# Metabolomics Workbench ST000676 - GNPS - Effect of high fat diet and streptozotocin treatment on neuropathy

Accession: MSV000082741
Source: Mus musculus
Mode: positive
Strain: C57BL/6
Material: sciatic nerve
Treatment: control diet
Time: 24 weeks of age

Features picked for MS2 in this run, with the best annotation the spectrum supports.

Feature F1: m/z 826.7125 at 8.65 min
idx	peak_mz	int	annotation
1	826.713	500	C49H96NO8+ precursor
2	808.703	999	C49H94NO7+ (H2O lost)
3	664.658	68	C43H86NO3+ (C6H10O5 lost)
4	646.650	433	C43H84NO2+ (C6H12O6 lost)
5	628.637	133	C43H82NO+ (C6H14O7 lost)
6	264.268	173	C18H34N+
Call: Likely formula C49H95NO8 ([M+H]+, ion C49H96NO8+). Class: Sphingolipids. Estimated probability 0.99.

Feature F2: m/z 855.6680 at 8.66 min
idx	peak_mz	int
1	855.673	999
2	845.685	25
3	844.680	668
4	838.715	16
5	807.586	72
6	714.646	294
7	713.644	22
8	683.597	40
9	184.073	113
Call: Not annotated.

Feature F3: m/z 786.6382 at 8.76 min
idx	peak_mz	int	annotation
1	786.636	999	C45H89NO7P+ precursor
2	768.630	25
3	645.619	172	C43H81O3+ (C2H8NO4P lost)
4	518.362	37	C27H53NO6P+
5	397.367	40	C25H49O3+
6	395.352	485	C25H47O3+
7	392.292	245
8	390.277	19
9	321.316	10
10	307.300	17
11	294.315	11
12	184.072	11
Call: Likely formula C45H88NO7P ([M+H]+, ion C45H89NO7P+). Estimated probability 1.00.

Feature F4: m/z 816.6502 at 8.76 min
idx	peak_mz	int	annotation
1	675.629	999	C44H83O4+ (C2H8NO4P lost)
2	185.076	36
3	184.072	296	C5H15NO4P+
Call: Formula only (level 4): ion C46H91NO8P+; adduct uncertain.

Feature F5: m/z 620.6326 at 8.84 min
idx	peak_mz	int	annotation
1	620.631	999	C41H82NO2+ precursor
2	602.624	270	C41H80NO+ (H2O lost)
3	525.248	8
4	354.372	61	C23H48NO+
5	284.292	53	C18H38NO+
6	266.284	149	C18H36N+
7	264.269	8
8	251.251	6
Call: Ion formula C41H82NO2+; adduct and structure open. Estimated probability 1.00.

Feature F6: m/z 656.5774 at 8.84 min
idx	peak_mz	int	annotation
1	656.581	999	C39H78NO6+ precursor
2	639.423	24
3	551.503	493	C35H67O4+ (C4H11NO2 lost)
4	523.481	17
5	439.365	26
6	411.355	17
7	383.314	770	C23H43O4+
8	355.286	29
9	239.239	28
Call: Likely formula C39H74O6 ([M+NH4]+, ion C39H78NO6+). Estimated probability 0.99.

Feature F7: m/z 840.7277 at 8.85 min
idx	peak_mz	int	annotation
1	840.729	540	C50H98NO8+ precursor
2	822.720	999	C50H96NO7+ (H2O lost)
3	678.680	68
4	660.667	414	C44H86NO2+ (C6H12O6 lost)
5	642.655	122	C44H84NO+ (C6H14O7 lost)
6	264.269	159	C18H34N+
Call: Likely formula C50H97NO8 ([M+H]+, ion C50H98NO8+). Estimated probability 0.99.

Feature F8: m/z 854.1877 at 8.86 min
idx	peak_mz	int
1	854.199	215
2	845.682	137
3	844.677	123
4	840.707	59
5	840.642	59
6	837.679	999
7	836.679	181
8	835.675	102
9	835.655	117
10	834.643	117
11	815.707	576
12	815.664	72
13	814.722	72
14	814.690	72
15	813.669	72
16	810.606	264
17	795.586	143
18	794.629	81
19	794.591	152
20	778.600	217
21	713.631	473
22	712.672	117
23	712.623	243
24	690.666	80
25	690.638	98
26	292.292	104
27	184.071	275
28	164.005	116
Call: Not annotated.

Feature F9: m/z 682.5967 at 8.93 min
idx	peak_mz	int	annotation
1	682.598	999	C41H80NO6+ precursor
2	665.460	84
3	664.673	34
4	609.393	11
5	577.518	383	C37H69O4+ (C4H11NO2 lost)
6	553.332	11
7	549.484	9
8	411.346	23	C25H47O4+
9	409.329	403	C25H45O4+
10	383.315	248	C23H43O4+
11	381.297	21	C23H41O4+
Call: Lipid: TG 38:1 (C41H76O6, [M+NH4]+). Sum composition; the individual chains are not resolved.

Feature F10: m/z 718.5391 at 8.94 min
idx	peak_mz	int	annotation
1	718.548	999
2	716.296	12
3	701.596	12
4	701.511	55	C39H74O8P+ (NH3 lost)
5	700.536	30
6	683.615	15
7	611.254	12
8	603.533	514
9	577.520	289	C37H69O4+ (C2H8NO4P lost)
10	339.288	160	C21H39O3+
11	313.278	14
12	282.279	211	C18H36NO+
13	263.234	10
14	184.074	73
Call: The ion is best explained as C39H77NO8P+.

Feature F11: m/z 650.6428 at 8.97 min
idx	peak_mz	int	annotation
1	650.645	341	C42H84NO3+ precursor
2	632.634	999	C42H82NO2+ (H2O lost)
3	614.624	96	C42H80NO+ (2 H2O lost)
4	602.627	24
5	282.279	60	C18H36NO+
6	264.268	361	C18H34N+
7	252.267	27
Call: Level 3: Cer 18:1;O2/24:0 | C42H83NO3 | [M+H]+. Double-bond positions are not determined.

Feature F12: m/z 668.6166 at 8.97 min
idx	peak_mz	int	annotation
1	668.619	499	C41H82NO5+ precursor
2	651.593	35
3	650.654	41
4	633.580	999	C41H77O4+ (H2O + NH3 lost)
5	397.369	87	C25H49O3+
6	369.336	201	C23H45O3+
7	341.310	27
8	339.291	151	C24H37N+•
9	311.252	62
Call: Fragments are those of a diacylglycerol. Mass fits DG 38:1, C41H78O5, as [M+NH4]+.

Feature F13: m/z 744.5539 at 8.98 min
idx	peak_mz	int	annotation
1	744.565	999
2	727.636	39
3	727.604	17
4	727.544	45	C41H78NO7P+•
5	727.505	9
6	726.569	31
7	726.528	43
8	709.601	15
9	629.545	138
10	603.530	378	C39H71O4+ (C2H8NO4P lost)
11	423.381	49	C27H51O3+
12	339.289	313	C21H39O3+
13	337.275	8
14	310.318	12
15	310.302	9
16	308.326	10
17	308.294	293	C20H38NO+
18	307.308	8
19	184.070	47
Call: Ion formula C41H79NO8P+; adduct and structure open. Estimated probability 0.96.

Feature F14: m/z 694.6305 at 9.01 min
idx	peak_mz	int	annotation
1	694.632	670	C43H84NO5+ precursor
2	677.605	189	C43H81O5+ (NH3 lost)
3	676.657	32
4	659.596	999	C43H79O4+ (H2O + NH3 lost)
5	579.527	548
6	423.383	50	C27H51O3+
7	397.374	77
8	397.333	22
9	395.350	204	C25H47O3+
10	341.310	43
11	339.289	200	C21H39O3+
12	337.277	117	C24H35N+•
13	311.240	39
Call: Lipid: DG 18:1_22:1 (C43H80O5, [M+NH4]+).

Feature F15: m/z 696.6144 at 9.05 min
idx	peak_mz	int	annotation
1	696.611	999	C42H82NO6+ precursor
2	661.612	18
3	661.591	19
4	591.540	19
5	581.552	8
6	581.521	11
7	577.519	374	C37H69O4+ (C5H13NO2 lost)
8	563.510	25
9	563.490	8
10	437.369	8
11	423.346	335	C26H47O4+
12	411.341	16
13	397.331	230	C24H45O4+
14	265.253	18	C18H33O+
Call: Likely formula C42H78O6 ([M+NH4]+, ion C42H82NO6+). Estimated probability 0.98.

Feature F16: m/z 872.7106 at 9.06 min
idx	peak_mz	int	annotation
1	872.709	999	C50H99NO8P+ precursor
2	869.927	70
3	689.645	6
4	608.465	18	C32H67NO7P+
5	504.343	6
6	184.964	6
7	184.856	9
8	184.072	162	C5H15NO4P+
9	124.999	14	C2H6O4P+
10	86.097	6
Call: Lipid: PC 42:1 (C50H98NO8P, [M+H]+).

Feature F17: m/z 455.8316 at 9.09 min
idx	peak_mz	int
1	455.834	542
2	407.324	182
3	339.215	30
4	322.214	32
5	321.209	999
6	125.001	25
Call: Unassigned.

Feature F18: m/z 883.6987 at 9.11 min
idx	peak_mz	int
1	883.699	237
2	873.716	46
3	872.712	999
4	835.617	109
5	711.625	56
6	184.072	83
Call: No confident match or formula.

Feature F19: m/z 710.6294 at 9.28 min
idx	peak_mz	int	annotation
1	710.631	999	C43H84NO6+ precursor
2	693.593	6
3	605.550	228	C39H73O4+ (C4H11NO2 lost)
4	577.521	199
5	549.484	7
6	523.476	17
7	439.391	8
8	439.372	7
9	437.362	185	C27H49O4+
10	411.345	283	C25H47O4+
11	409.331	225	C25H45O4+
12	383.320	8
13	265.253	11
Call: Ion formula C43H84NO6+; adduct and structure open. Class: Glycerolipids. Estimated probability 1.00.

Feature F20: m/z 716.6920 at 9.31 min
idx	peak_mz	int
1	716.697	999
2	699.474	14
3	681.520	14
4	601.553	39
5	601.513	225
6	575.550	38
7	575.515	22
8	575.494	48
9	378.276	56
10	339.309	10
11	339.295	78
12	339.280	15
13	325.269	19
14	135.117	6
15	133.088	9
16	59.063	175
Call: Unassigned.
